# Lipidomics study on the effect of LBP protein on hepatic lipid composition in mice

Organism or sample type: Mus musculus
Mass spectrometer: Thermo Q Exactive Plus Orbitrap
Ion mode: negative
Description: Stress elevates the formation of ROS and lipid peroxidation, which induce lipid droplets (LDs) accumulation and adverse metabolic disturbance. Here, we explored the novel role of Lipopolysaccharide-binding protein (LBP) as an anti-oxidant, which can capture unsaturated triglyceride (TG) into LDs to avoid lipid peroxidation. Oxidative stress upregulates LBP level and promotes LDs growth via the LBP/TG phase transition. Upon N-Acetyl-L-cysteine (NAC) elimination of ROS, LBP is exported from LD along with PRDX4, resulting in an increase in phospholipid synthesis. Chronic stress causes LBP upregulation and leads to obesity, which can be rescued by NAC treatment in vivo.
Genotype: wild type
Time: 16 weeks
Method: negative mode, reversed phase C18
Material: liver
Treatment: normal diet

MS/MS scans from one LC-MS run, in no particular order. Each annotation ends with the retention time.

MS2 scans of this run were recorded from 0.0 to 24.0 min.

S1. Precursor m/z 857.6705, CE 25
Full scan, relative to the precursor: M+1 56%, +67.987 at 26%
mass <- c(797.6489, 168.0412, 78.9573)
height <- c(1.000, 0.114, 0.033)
Lipid SM 42:2;O2 (C47H93N2O6P, [M+HCOO]-); chains and positions are not fixed. (p = 1.00). Elutes at 12.47 min.
Assigned peaks: 168.0412 = C4H11NO4P- | 797.6489 = C46H90N2O6P- loss of C2H4O2

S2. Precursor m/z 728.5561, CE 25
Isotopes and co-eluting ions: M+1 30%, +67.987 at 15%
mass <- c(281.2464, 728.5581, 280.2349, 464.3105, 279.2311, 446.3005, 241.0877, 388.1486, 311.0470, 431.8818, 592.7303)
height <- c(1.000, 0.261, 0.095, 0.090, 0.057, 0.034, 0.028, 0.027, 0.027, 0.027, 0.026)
Ion C41H79NO7P-, likely [M-H]- of C41H80NO7P; structure open. (p = 0.97). Elutes at 11.35 min.
Assigned peaks: 279.2311 = C18H31O2- | 281.2464 = C18H33O2- | 464.3105 = C23H47NO6P- | 728.5581 = C41H79NO7P- precursor

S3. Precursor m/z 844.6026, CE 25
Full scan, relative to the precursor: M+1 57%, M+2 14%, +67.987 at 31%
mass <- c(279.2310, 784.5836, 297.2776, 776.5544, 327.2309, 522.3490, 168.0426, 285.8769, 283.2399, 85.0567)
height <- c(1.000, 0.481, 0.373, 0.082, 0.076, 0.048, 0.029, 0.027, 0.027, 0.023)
Lipid: PC 18:2_19:0 (C45H86NO8P, [M+HCOO]-). Elutes at 11.00 min.
Assigned peaks: 279.2310 = C18H31O2- | 297.2776 = C19H37O2- | 327.2309 = C22H31O2- | 776.5544 = C45H79NO7P- loss of CH8O3

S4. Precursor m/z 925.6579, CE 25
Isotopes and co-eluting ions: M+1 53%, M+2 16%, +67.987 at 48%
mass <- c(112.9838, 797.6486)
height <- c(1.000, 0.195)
The ion is C49H95N2NaO10P-. Another ion of the same compound would help confirm this. (p = 0.92). Elutes at 12.40 min.
Assigned peaks: 112.9838 = C2H2NaO4- | 797.6486 = C46H90N2O6P-

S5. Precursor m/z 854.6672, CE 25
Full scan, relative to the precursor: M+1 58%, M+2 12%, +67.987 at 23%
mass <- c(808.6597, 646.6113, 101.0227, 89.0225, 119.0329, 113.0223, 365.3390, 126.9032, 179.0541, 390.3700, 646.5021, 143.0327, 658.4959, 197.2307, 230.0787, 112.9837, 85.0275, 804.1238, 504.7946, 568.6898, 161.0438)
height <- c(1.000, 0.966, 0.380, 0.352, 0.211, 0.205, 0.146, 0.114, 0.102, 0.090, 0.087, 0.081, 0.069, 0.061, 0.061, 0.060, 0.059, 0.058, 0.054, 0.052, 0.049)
The ion is C49H92NO10-. (p = 1.00). Elutes at 12.82 min.
Assigned peaks: 101.0227 = C4H5O3- | 161.0438 = C6H9O5- | 179.0541 = C6H11O6- | 365.3390 = C24H45O2- | 390.3700 = C26H48NO- | 646.6113 = C42H80NO3- | 808.6597 = C48H90NO8- loss of CH2O2

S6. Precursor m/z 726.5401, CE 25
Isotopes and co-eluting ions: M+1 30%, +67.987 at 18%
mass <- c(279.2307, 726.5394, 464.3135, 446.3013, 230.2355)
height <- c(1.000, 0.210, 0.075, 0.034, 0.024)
Ion C41H77NO7P-, likely [M-H]- of C41H78NO7P; structure open. (p = 1.00). Elutes at 11.37 min.
Assigned peaks: 279.2307 = C18H31O2- | 726.5394 = C41H77NO7P- precursor

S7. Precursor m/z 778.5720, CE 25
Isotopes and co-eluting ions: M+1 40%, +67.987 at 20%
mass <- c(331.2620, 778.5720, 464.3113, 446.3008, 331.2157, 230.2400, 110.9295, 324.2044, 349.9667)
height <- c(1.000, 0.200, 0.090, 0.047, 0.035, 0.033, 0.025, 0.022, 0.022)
Lipid PE O-40:5 (C45H82NO7P, [M-H]-); chains and positions are not fixed. (p = 0.96). Elutes at 11.93 min.
Assigned peaks: 331.2620 = C22H35O2- | 446.3008 = C23H45NO5P- | 464.3113 = C23H47NO6P- | 778.5720 = C45H81NO7P- precursor

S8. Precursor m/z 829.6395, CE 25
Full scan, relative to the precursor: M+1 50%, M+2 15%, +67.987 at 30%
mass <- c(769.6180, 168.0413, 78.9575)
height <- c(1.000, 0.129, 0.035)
Lipid SM 40:2;O2 (C45H89N2O6P, [M+HCOO]-); chains and positions are not fixed. (p = 0.91). Elutes at 11.28 min.
Assigned peaks: 168.0413 = C4H11NO4P- | 769.6180 = C44H86N2O6P- loss of C2H4O2

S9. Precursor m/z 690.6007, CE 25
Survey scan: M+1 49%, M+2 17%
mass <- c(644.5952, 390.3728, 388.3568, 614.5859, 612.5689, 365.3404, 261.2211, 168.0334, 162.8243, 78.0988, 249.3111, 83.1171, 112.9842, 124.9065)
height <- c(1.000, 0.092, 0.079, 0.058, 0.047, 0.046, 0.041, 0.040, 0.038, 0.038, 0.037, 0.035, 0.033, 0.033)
The ion is C43H80NO5-. (p = 1.00). Elutes at 12.86 min.
Assigned peaks: 261.2211 = C18H29O- | 365.3404 = C24H45O2- | 388.3568 = C26H46NO- | 612.5689 = C41H74NO2- loss of C2H6O3 | 644.5952 = C42H78NO3- loss of CH2O2

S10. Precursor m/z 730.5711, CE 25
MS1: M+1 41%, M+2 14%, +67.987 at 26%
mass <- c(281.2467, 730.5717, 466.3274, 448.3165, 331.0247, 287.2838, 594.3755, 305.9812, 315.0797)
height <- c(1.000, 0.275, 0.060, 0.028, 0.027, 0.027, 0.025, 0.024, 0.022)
Ion C41H81NO7P-, likely [M-H]- of C41H82NO7P; structure open. (p = 0.99). Elutes at 12.46 min.
Assigned peaks: 281.2467 = C18H33O2- | 466.3274 = C23H49NO6P- | 730.5717 = C41H81NO7P- precursor

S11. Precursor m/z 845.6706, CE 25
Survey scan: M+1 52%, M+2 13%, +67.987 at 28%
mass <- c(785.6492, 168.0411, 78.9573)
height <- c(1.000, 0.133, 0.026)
sphingomyelin; SM 41:1;O2; C46H93N2O6P; [M+HCOO]-. Elutes at 13.11 min.
Assigned peaks: 168.0411 = C4H11NO4P- | 785.6492 = C45H90N2O6P- loss of C2H4O2

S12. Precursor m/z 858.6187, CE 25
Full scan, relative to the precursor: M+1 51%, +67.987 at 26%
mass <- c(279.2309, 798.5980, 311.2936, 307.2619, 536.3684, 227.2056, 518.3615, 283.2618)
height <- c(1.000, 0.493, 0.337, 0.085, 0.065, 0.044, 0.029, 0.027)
[M+HCOO]- of PC 18:2_20:0, C46H88NO8P (rule-based lipid annotation). Elutes at 11.57 min.
Assigned peaks: 279.2309 = C18H31O2- | 307.2619 = C20H35O2- | 311.2936 = C20H39O2- | 536.3684 = C27H55NO7P- | 798.5980 = C45H85NO8P- loss of C2H4O2

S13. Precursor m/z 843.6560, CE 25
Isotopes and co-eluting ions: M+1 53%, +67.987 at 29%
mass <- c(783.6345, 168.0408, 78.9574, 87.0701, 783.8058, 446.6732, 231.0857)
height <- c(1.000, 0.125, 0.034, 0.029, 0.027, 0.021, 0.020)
SM 41:2;O2, C46H91N2O6P, [M+HCOO]-; sphingomyelin by its class-specific fragments. Sum composition; the individual chains are not resolved. Elutes at 11.87 min.
Assigned peaks: 168.0408 = C4H11NO4P- | 783.6345 = C45H88N2O6P- loss of C2H4O2

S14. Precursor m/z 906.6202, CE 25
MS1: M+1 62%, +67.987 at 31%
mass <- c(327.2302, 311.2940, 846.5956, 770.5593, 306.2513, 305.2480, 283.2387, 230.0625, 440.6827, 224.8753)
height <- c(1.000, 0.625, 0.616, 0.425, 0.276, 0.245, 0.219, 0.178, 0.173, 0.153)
phosphatidylcholine; PC 20:0_22:6; C50H88NO8P; [M+HCOO]-. Elutes at 11.06 min.
Assigned peaks: 311.2940 = C20H39O2- | 327.2302 = C22H31O2- | 770.5593 = C50H77NO3P- | 846.5956 = C49H85NO8P- loss of C2H4O2

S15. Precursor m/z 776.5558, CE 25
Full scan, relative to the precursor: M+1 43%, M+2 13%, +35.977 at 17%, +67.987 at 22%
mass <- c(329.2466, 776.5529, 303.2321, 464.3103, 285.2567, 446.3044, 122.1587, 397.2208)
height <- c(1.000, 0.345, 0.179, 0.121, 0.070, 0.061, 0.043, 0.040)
Ion C45H79NO7P-, likely [M-H]- of C45H80NO7P; structure open. (p = 0.97). Elutes at 11.15 min.
Assigned peaks: 285.2567 = C21H33- | 329.2466 = C22H33O2- | 464.3103 = C23H47NO6P- | 776.5529 = C45H79NO7P- precursor

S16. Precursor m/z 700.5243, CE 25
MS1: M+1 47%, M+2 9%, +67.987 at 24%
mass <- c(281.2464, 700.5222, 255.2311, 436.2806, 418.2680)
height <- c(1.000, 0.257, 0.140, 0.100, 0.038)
Ion C39H75NO7P-, likely [M-H]- of C39H76NO7P; structure open. Class: Glycerophospholipids. (p = 0.99). Elutes at 11.12 min.
Assigned peaks: 255.2311 = C16H31O2- | 281.2464 = C18H33O2- | 436.2806 = C21H43NO6P- | 700.5222 = C39H75NO7P- precursor

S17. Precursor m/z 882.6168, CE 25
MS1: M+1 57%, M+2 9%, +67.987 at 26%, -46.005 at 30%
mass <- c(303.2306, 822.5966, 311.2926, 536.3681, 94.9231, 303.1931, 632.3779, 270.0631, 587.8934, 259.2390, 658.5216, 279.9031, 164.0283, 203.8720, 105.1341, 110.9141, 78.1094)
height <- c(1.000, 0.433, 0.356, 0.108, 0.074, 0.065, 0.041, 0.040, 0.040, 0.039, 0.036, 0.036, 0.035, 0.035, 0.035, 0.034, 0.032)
[M+HCOO]- of PC 20:0_20:4, C48H88NO8P (rule-based lipid annotation). Elutes at 11.38 min.
Assigned peaks: 303.1931 = C19H27O3- | 303.2306 = C20H31O2- | 311.2926 = C20H39O2- | 536.3681 = C27H55NO7P- | 822.5966 = C47H85NO8P- loss of C2H4O2
